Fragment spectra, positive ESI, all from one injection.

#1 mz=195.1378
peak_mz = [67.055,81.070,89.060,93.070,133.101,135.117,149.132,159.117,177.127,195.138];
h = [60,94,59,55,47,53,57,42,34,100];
assignment = ["C5H7+","C6H9+","","C7H9+","C10H13+","C10H15+","C11H17+","C12H15+","C12H17O+","C12H19O2+ precursor"]
Composition C12H19O2+; not identified further. Retention 10.5 min.

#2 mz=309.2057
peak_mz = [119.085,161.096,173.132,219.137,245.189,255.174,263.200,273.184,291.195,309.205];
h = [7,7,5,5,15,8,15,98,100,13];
assignment = ["C9H11+","C11H13O+","C13H17+","C14H19O2+","C17H25O+","C18H23O+","C17H27O2+","C18H25O2+","C18H27O3+","C18H29O4+ precursor"]
Composition C18H29O4+; not identified further. Retention 10.5 min.

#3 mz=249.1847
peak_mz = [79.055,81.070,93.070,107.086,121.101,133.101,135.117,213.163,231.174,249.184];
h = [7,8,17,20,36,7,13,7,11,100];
assignment = ["C6H7+","C6H9+","C7H9+","C8H11+","C9H13+","C10H13+","C10H15+","C16H21+","C16H23O+","C16H25O2+ precursor"]
Composition C16H25O2+; not identified further. Retention 10.5 min.

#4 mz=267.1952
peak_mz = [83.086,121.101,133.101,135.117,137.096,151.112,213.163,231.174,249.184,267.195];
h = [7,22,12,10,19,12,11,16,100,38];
assignment = ["C6H11+","C9H13+","C10H13+","C10H15+","C9H13O+","C10H15O+","C16H21+","C16H23O+","C16H25O2+","C16H27O3+ precursor"]
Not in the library, but it fragments like FA 18:2;O offset by -30.0470 = -C2H6. Formula C16H26O3, [M+H]+. The link is tentative. Retention 10.5 min.

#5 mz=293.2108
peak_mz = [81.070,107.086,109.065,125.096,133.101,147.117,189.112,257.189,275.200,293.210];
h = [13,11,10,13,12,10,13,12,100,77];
assignment = ["C6H9+","C8H11+","C7H9O+","C8H13O+","C10H13+","C11H15+","","C18H25O+","C18H27O2+","C18H29O3+ precursor"]
Composition C18H29O3+; not identified further. Retention 10.6 min.

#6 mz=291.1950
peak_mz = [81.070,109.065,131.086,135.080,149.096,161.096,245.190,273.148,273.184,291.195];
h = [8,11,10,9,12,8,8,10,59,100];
assignment = ["C6H9+","C7H9O+","C10H11+","C9H11O+","C10H13O+","C11H13O+","C17H25O+","","C18H25O2+","C18H27O3+ precursor"]
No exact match. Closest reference: FA 18:2;O3 ([M+H-2H2O]+ 293.2111), shifted by -2.0157 (-H2). That gives C18H27O3+. Treat the relationship as a lead only. Retention 10.7 min.

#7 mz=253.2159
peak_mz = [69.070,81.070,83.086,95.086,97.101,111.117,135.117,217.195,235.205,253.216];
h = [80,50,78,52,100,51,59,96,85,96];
assignment = ["C5H9+","C6H9+","C6H11+","C7H11+","C7H13+","C8H15+","C10H15+","C16H25+","C16H27O+","C16H29O2+ precursor"]
Composition C16H29O2+; not identified further. Retention 10.7 min.

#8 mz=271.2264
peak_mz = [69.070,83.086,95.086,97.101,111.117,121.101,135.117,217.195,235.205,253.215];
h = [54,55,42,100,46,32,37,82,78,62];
assignment = ["C5H9+","C6H11+","C7H11+","C7H13+","C8H15+","C9H13+","C10H15+","C16H25+","C16H27O+","C16H29O2+"]
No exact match. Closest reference: 16-hydroxypalmitic acid, O=C(O)CCCCCCCCCCCCCCCO ([M+H]+ 273.2424), shifted by -2.0157 (-H2). So [M+H]+ of C16H30O3. Most simply two fewer hydrogens (one more ring or double bond), position undetermined. The scaffold is a hypothesis. Retention 10.7 min.

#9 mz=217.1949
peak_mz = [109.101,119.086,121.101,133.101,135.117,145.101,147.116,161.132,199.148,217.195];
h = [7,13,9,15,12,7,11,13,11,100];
assignment = ["C8H13+","C9H11+","C9H13+","C10H13+","C10H15+","C11H13+","C11H15+","C12H17+","","C16H25+ precursor"]
Composition C16H25+; not identified further. Retention 10.8 min.

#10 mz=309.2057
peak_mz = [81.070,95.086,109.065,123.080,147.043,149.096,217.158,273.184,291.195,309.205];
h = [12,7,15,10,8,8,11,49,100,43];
assignment = ["C6H9+","C7H11+","C7H9O+","C8H11O+","C9H7O2+","C10H13O+","C15H21O+","C18H25O2+","C18H27O3+","C18H29O4+ precursor"]
Composition C18H29O4+; not identified further. Retention 10.9 min.

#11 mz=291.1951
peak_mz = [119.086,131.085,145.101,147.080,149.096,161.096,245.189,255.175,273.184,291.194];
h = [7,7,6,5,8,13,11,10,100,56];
assignment = ["C9H11+","C10H11+","C11H13+","C10H11O+","C10H13O+","C11H13O+","C17H25O+","C18H23O+","C18H25O2+","C18H27O3+ precursor"]
Composition C18H27O3+; not identified further. Retention 11.1 min.

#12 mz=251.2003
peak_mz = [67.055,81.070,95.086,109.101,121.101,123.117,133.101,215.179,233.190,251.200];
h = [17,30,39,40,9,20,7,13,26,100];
assignment = ["C5H7+","C6H9+","C7H11+","C8H13+","C9H13+","C9H15+","C10H13+","C16H23+","C16H25O+","C16H27O2+ precursor"]
Composition C16H27O2+; not identified further. Retention 11.1 min.

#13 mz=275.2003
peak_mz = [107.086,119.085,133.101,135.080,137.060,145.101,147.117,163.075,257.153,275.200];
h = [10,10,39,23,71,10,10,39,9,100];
assignment = ["C8H11+","C9H11+","C10H13+","C9H11O+","C8H9O2+","C11H13+","C11H15+","C10H11O2+","","C18H27O2+ precursor"]
Composition C18H27O2+; not identified further. Retention 11.1 min.

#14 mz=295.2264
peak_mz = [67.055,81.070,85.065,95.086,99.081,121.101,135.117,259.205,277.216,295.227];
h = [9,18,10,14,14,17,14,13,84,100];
assignment = ["C5H7+","C6H9+","C5H9O+","C7H11+","C6H11O+","C9H13+","C10H15+","C18H27O+","C18H29O2+","C18H31O3+ precursor"]
Composition C18H31O3+; not identified further. Retention 11.2 min.

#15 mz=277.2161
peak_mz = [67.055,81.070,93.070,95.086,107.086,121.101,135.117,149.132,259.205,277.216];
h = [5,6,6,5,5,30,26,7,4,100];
assignment = ["C5H7+","C6H9+","C7H9+","C7H11+","C8H11+","C9H13+","C10H15+","C11H17+","C18H27O+","C18H29O2+ precursor"]
Composition C18H29O2+; not identified further. Retention 11.3 min.

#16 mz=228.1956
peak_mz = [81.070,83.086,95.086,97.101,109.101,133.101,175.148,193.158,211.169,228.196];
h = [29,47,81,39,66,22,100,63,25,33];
assignment = ["C6H9+","C6H11+","C7H11+","C7H13+","C8H13+","C10H13+","C13H19+","C13H21O+","C13H23O2+","C13H26NO2+ precursor"]
Composition C13H26NO2+; not identified further. Likely class: Fatty Acyls. Retention 11.3 min.

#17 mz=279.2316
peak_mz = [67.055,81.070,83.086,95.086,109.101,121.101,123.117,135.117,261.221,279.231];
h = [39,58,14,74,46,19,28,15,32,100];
assignment = ["C5H7+","C6H9+","C6H11+","C7H11+","C8H13+","C9H13+","C9H15+","C10H15+","C18H29O+","C18H31O2+ precursor"]
Composition C18H31O2+; not identified further. Retention 11.4 min.

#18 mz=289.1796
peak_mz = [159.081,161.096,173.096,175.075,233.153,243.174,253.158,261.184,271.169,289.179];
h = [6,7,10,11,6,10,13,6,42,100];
assignment = ["C11H11O+","C11H13O+","C12H13O+","C11H11O2+","C15H21O2+","C17H23O+","C18H21O+","C17H25O2+","C18H23O2+","C18H25O3+ precursor"]
Composition C18H25O3+; not identified further. Retention 11.5 min.
Possible structures (probability): CC12CCC3C(CCC4=CC(=O)C5OC5C43)C1CCC2O as [M+H]+ (0.07); CC12CCC3C(CCC45OC4C(=O)C=CC35)C1CCC2O as [M+H]+ (0.06); CC1=CC2(O)C(=CC1=O)C13CCCC(C)(C)C1CC2OC3 as [M+H]+ (0.05); CCC1C=CC(=O)C1C=CC(O)CC=CCCCCC(=O)O as [M+H-H2O]+ (0.03); something else (0.79)

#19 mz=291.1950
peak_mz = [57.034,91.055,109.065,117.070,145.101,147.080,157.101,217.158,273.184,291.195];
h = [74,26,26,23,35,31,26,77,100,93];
assignment = ["C3H5O+","C7H7+","C7H9O+","C9H9+","C11H13+","C10H11O+","C12H13+","C15H21O+","C18H25O2+","C18H27O3+ precursor"]
Composition C18H27O3+; not identified further. Retention 11.7 min.

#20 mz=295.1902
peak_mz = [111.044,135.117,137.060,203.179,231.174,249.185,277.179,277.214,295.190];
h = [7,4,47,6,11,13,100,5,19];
assignment = ["C6H7O2+","C10H15+","C8H9O2+","C15H23+","C16H23O+","C16H25O2+","C17H25O3+","","C17H27O4+ precursor"]
Likely formula C17H26O4 ([M+H]+, ion C17H27O4+). Retention 11.9 min.

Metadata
Organism: Solanum
MS platform: Q Exactive Plus
Preparation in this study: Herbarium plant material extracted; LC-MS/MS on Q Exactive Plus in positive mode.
Material: herbarium plant specimen
Method: positive mode, Q Exactive Plus
Dataset: RFA Herbarium Solanum samples 2018
Repository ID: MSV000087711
